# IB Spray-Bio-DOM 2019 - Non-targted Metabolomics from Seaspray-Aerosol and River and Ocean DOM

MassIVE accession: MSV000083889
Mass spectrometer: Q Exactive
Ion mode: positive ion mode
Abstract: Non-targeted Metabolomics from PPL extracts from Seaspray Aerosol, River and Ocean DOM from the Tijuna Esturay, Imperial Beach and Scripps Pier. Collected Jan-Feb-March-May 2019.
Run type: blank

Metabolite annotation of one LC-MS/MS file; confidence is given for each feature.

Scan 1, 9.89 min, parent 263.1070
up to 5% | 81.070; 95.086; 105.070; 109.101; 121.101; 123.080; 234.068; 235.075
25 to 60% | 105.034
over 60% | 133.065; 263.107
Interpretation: Best ion formula, uncertain: C18H15O2+.
Fragment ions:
  263.107 C18H15O2+ (precursor)
  133.065 C9H9O+
  105.034 C7H5O+

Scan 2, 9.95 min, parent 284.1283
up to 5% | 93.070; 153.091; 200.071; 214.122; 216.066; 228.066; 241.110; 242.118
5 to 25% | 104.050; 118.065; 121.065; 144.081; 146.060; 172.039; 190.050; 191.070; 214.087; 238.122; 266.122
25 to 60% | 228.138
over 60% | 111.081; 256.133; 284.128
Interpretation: Ion formula C17H18NO3+; adduct and structure open.
Fragment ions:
  284.128 C17H18NO3+ (precursor)
  256.133 C16H18NO2+ (CO lost)
  238.122 C16H16NO+ (CH2O2 lost)
  228.138 C15H18NO+ (C2O2 lost)
  228.066 C13H10NO3+ (C4H8 lost)
  214.122 C14H16NO+ (C3H2O2 lost)
  214.087 C13H12NO2+ (C4H6O lost)
  191.070 C11H11O3+ (C6H7N lost)
  190.050 C10H8NO3+ (C7H10 lost)
  172.039 C10H6NO2+
  146.060 C9H8NO+
  144.081 C10H10N+
  121.065 C8H9O+
  118.065 C8H8N+
  111.081 C7H11O+
  104.050 C7H6N+
  93.070 C7H9+

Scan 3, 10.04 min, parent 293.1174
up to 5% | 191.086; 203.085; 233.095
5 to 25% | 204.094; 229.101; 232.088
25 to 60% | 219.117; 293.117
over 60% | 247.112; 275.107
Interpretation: C19H17O3+; most likely C19H16O3 as [M+H]+. No structure assigned.
Fragment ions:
  293.117 C19H17O3+ (precursor)
  275.107 C19H15O2+ (H2O lost)
  247.112 C18H15O+ (CH2O2 lost)
  232.088 C17H12O+•
  229.101 C18H13+ (CH2O2 + H2O lost)
  219.117 C17H15+ (C2H2O3 lost)
  204.094 C16H12+•
  191.086 C15H11+

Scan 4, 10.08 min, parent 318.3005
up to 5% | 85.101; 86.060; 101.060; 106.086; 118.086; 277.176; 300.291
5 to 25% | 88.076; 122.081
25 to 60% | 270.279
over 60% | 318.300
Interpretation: Ion formula C18H40NO3+; adduct and structure open.
Candidates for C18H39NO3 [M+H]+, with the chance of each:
  N,N-bis(2-hydroxyethyl)tetradecan-1-amine oxide, CCCCCCCCCCCCCC[N+]([O-])(CCO)CCO 27%
  other 73%
Fragment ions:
  318.300 C18H40NO3+ (precursor)
  300.291 C18H38NO2+ (H2O lost)
  270.279 C17H36NO+ (CH4O2 lost)
  122.081 C4H12NO3+
  118.086 C5H12NO2+
  101.060 C5H9O2+
  88.076 C4H10NO+

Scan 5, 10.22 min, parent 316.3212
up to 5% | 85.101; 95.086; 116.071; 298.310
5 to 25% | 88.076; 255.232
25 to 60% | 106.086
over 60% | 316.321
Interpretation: Ion formula C19H42NO2+; adduct and structure open.
Fragment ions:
  316.321 C19H42NO2+ (precursor)
  298.310 C19H40NO+ (H2O lost)
  85.101 C6H13+

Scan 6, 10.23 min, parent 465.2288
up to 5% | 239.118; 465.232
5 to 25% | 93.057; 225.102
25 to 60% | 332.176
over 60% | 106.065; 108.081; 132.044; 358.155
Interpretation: C29H29N4O2+; most likely C29H28N4O2 as [M+H]+. No structure assigned. Class: Benzene and substituted derivatives.
Candidates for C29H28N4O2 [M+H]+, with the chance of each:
  Cc1ccc(NC(=O)Nc2ccc(Cc3ccc(NC(=O)Nc4ccc(C)cc4)cc3)cc2)cc1 30%
  Cc1cccc(NC(=O)Nc2ccc(Cc3ccc(NC(=O)Nc4cccc(C)c4)cc3)cc2)c1 22%
  Cc1ccccc1NC(=O)Nc1ccc(Cc2ccc(NC(=O)Nc3ccccc3C)cc2)cc1 7%
  other 41%
Fragment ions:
  465.232 C29H29N4O2+ (precursor)
  358.155 C22H20N3O2+
  332.176 C21H22N3O+
  239.118 C15H15N2O+
  225.102 C14H13N2O+
  132.044 C8H6NO+
  108.081 C7H10N+
  106.065 C7H8N+

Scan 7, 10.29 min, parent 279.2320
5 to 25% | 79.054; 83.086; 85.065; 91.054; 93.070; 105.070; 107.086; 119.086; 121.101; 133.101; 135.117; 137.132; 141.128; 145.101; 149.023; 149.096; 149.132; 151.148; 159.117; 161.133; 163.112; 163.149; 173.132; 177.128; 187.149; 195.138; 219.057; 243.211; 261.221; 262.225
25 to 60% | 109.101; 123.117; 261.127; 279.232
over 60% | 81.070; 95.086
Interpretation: Ion formula C18H31O2+; adduct and structure open. Class: Fatty Acyls.
Fragment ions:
  279.232 C18H31O2+ (precursor)
  261.221 C18H29O+ (H2O lost)
  243.211 C18H27+ (2 H2O lost)
  195.138 C12H19O2+ (C6H12 lost)
  177.128 C12H17O+
  163.149 C12H19+
  163.112 C11H15O+
  161.133 C12H17+
  151.148 C11H19+
  149.132 C11H17+
  149.096 C10H13O+
  145.101 C11H13+
  141.128 C9H17O+
  137.132 C10H17+
  135.117 C10H15+
  133.101 C10H13+
  123.117 C9H15+
  121.101 C9H13+
  119.086 C9H11+
  109.101 C8H13+
  107.086 C8H11+
  105.070 C8H9+
  95.086 C7H11+
  93.070 C7H9+
  91.054 C7H7+
  85.065 C5H9O+
  83.086 C6H11+
  81.070 C6H9+
  79.054 C6H7+

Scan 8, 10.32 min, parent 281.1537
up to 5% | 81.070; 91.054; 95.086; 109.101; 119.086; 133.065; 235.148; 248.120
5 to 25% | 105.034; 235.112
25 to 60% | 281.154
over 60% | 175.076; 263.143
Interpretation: C19H21O2+; most likely C19H20O2 as [M+H]+. No structure assigned.
Fragment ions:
  281.154 C19H21O2+ (precursor)
  263.143 C19H19O+ (H2O lost)
  235.112 C17H15O+ (C2H6O lost)
  175.076 C11H11O2+
  105.034 C7H5O+

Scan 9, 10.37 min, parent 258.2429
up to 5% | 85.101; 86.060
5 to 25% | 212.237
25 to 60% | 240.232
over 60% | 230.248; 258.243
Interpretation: C15H32NO2+; most likely C15H31NO2 as [M+H]+. No structure assigned.
Fragment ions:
  258.243 C15H32NO2+ (precursor)
  240.232 C15H30NO+ (H2O lost)
  230.248 C14H32NO+ (CO lost)
  212.237 C14H30N+ (CH2O2 lost)

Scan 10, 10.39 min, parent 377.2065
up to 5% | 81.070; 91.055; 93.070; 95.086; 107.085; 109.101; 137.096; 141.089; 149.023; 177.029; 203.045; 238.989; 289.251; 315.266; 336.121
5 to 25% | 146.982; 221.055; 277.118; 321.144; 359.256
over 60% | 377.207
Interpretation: C16H35NaO6P+; most likely C16H35O6P as [M+Na]+. No structure assigned. Class: Organic phosphoric acids and derivatives.
Candidates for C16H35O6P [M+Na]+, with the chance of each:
  CCCCOCCOP(=O)(OCCCC)OCCOCCCC (in silico) 22%
  other 78%
Fragment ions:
  377.207 C16H35NaO6P+ (precursor)
  321.144 C12H27NaO6P+ (C4H8 lost)
  277.118 C10H23NaO5P+
  221.055 C6H15NaO5P+
  203.045 C6H13NaO4P+
  177.029 C4H11NaO4P+
  146.982 C2H5NaO4P+
  141.089 C6H14NaO2+
  137.096 C9H13O+
  109.101 C8H13+
  95.086 C7H11+
  81.070 C6H9+

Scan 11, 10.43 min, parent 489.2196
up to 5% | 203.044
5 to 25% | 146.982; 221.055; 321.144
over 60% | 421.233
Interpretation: No confident match or formula.

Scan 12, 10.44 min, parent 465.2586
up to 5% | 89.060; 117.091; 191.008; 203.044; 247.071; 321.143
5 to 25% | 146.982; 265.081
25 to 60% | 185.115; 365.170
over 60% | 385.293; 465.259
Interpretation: C20H43NaO8P+; most likely C20H43O8P as [M+Na]+. No structure assigned. Class: Organic phosphoric acids and derivatives.
Candidates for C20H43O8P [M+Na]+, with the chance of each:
  CCCCOCCOCCOP(=O)(OCCOCCCC)OCCOCCCC (in silico) 17%
  CCCCCCCCCCCCOCCOCCOCCOCCOP(=O)(O)O 3%
  other 80%
Fragment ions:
  465.259 C20H43NaO8P+ (precursor)
  385.293 C20H42NaO5+ (HPO3 lost)
  365.170 C14H31NaO7P+
  265.081 C8H19NaO6P+
  185.115 C8H18NaO3+
  146.982 C2H5NaO4P+

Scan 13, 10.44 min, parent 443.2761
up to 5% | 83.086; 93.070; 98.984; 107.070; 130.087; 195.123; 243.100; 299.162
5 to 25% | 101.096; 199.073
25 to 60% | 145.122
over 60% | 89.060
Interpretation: C20H44O8P+; most likely C20H43O8P as [M+H]+. No structure assigned. Class: Organic phosphoric acids and derivatives.
Candidates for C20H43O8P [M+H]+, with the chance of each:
  CCCCOCCOCCOP(=O)(OCCOCCCC)OCCOCCCC (in silico) 9%
  CCCCOCCOCCOP(=O)(OCCCC)OCCOCCOCCCC (in silico) 8%
  other 83%
Fragment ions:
  299.162 C12H28O6P+
  199.073 C6H16O5P+
  145.122 C8H17O2+
  101.096 C6H13O+
  89.060 C4H9O2+
  83.086 C6H11+

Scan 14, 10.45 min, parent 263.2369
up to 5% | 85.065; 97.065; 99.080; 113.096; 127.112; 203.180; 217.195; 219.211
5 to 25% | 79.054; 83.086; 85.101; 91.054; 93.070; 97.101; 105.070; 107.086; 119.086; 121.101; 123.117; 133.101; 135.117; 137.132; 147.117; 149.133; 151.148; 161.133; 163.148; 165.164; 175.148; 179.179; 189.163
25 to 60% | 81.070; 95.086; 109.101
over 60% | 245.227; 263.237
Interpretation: Ion formula C18H31O+; adduct and structure open.
Fragment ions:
  263.237 C18H31O+ (precursor)
  245.227 C18H29+ (H2O lost)
  219.211 C16H27+ (C2H4O lost)
  217.195 C16H25+ (C2H6O lost)
  203.180 C15H23+ (C3H8O lost)
  189.163 C14H21+ (C4H10O lost)
  179.179 C13H23+ (C5H8O lost)
  175.148 C13H19+ (C5H12O lost)
  165.164 C12H21+ (C6H10O lost)
  163.148 C12H19+
  161.133 C12H17+
  151.148 C11H19+
  149.133 C11H17+
  147.117 C11H15+
  137.132 C10H17+
  135.117 C10H15+
  133.101 C10H13+
  127.112 C8H15O+
  123.117 C9H15+
  121.101 C9H13+
  119.086 C9H11+
  113.096 C7H13O+
  109.101 C8H13+
  107.086 C8H11+
  105.070 C8H9+
  99.080 C6H11O+
  97.101 C7H13+
  97.065 C6H9O+
  95.086 C7H11+
  93.070 C7H9+
  91.054 C7H7+
  85.101 C6H13+
  85.065 C5H9O+
  83.086 C6H11+
  81.070 C6H9+
  79.054 C6H7+

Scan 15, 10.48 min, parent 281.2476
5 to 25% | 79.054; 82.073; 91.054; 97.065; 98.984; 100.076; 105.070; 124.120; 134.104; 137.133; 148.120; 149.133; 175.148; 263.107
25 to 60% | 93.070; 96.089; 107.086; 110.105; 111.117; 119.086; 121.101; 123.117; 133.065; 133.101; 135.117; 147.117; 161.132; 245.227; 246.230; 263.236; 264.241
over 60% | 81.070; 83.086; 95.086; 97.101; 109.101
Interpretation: Ion formula C18H33O2+; adduct and structure open. Class: Fatty Acyls.
Fragment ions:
  263.236 C18H31O+ (H2O lost)
  245.227 C18H29+ (2 H2O lost)
  149.133 C11H17+
  147.117 C11H15+
  137.133 C10H17+
  135.117 C10H15+
  133.101 C10H13+
  123.117 C9H15+
  121.101 C9H13+
  119.086 C9H11+
  111.117 C8H15+
  109.101 C8H13+
  107.086 C8H11+
  105.070 C8H9+
  97.101 C7H13+
  97.065 C6H9O+
  95.086 C7H11+
  93.070 C7H9+
  91.054 C7H7+
  83.086 C6H11+
  81.070 C6H9+
  79.054 C6H7+

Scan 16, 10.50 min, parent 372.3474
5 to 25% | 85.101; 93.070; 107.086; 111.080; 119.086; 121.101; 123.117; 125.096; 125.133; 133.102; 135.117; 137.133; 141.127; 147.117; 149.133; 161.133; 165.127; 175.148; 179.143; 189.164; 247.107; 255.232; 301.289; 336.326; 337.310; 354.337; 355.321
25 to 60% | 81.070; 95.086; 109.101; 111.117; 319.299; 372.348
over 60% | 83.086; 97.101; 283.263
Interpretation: Ion formula C22H46NO3+; adduct and structure open.
Fragment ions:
  372.348 C22H46NO3+ (precursor)
  355.321 C22H43O3+ (NH3 lost)
  354.337 C22H44NO2+ (H2O lost)
  337.310 C22H41O2+ (H2O + NH3 lost)
  336.326 C22H42NO+ (2 H2O lost)
  319.299 C22H39O+ (2 H2O + NH3 lost)
  301.289 C22H37+ (H9NO3 lost)
  283.263 C18H35O2+ (C4H11NO lost)
  255.232 C16H31O2+
  189.164 C14H21+
  179.143 C12H19O+
  175.148 C13H19+
  165.127 C11H17O+
  161.133 C12H17+
  149.133 C11H17+
  147.117 C11H15+
  141.127 C9H17O+
  137.133 C10H17+
  135.117 C10H15+
  133.102 C10H13+
  125.133 C9H17+
  125.096 C8H13O+
  123.117 C9H15+
  121.101 C9H13+
  119.086 C9H11+
  111.117 C8H15+
  111.080 C7H11O+
  109.101 C8H13+
  107.086 C8H11+
  97.101 C7H13+
  95.086 C7H11+
  93.070 C7H9+
  85.101 C6H13+
  83.086 C6H11+
  81.070 C6H9+

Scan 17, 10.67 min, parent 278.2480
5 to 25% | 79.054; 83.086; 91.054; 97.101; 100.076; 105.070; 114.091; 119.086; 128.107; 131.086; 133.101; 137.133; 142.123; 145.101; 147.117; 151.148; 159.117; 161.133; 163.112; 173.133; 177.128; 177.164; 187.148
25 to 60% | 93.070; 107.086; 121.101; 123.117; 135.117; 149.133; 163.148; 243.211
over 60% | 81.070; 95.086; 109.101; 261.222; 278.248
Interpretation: Ion formula C18H32NO+; adduct and structure open.
Fragment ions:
  278.248 C18H32NO+ (precursor)
  261.222 C18H29O+ (NH3 lost)
  243.211 C18H27+ (H2O + NH3 lost)
  177.164 C13H21+
  177.128 C12H17O+
  163.148 C12H19+
  163.112 C11H15O+
  161.133 C12H17+
  151.148 C11H19+
  149.133 C11H17+
  147.117 C11H15+
  145.101 C11H13+
  142.123 C8H16NO+
  137.133 C10H17+
  135.117 C10H15+
  133.101 C10H13+
  131.086 C10H11+
  128.107 C7H14NO+
  123.117 C9H15+
  121.101 C9H13+
  119.086 C9H11+
  114.091 C6H12NO+
  109.101 C8H13+
  107.086 C8H11+
  105.070 C8H9+
  100.076 C5H10NO+
  97.101 C7H13+
  95.086 C7H11+
  93.070 C7H9+
  91.054 C7H7+
  83.086 C6H11+
  81.070 C6H9+
  79.054 C6H7+

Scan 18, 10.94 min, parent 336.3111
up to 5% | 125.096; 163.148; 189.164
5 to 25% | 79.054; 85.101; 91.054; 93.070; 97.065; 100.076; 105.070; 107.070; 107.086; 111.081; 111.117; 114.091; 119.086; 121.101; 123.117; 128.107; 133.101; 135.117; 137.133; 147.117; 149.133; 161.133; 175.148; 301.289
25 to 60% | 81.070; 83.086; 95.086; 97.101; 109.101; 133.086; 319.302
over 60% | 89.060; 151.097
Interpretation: [M+NH4]+ of C18H38O4: Triethylene Glycol Monododecyl Ether, CCCCCCCCCCCCOCCOCCOCCO, or an isomer much like it.
Candidates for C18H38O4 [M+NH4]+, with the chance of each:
  Triethylene Glycol Monododecyl Ether, CCCCCCCCCCCCOCCOCCOCCO 39%
  2-[2-[2-(3-methylundecoxy)ethoxy]ethoxy]ethanol, CCCCCCCCC(C)CCOCCOCCOCCO 3%
  other 58%
Fragment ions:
  175.148 C13H19+
  163.148 C12H19+
  161.133 C12H17+
  151.097 C6H15O4+
  149.133 C11H17+
  147.117 C11H15+
  137.133 C10H17+
  135.117 C10H15+
  133.101 C10H13+
  125.096 C8H13O+
  123.117 C9H15+
  121.101 C9H13+
  119.086 C9H11+
  111.117 C8H15+
  111.081 C7H11O+
  109.101 C8H13+
  107.086 C8H11+
  107.070 C4H11O3+
  105.070 C8H9+
  97.101 C7H13+
  97.065 C6H9O+
  95.086 C7H11+
  93.070 C7H9+
  91.054 C7H7+
  85.101 C6H13+
  83.086 C6H11+
  81.070 C6H9+
  79.054 C6H7+
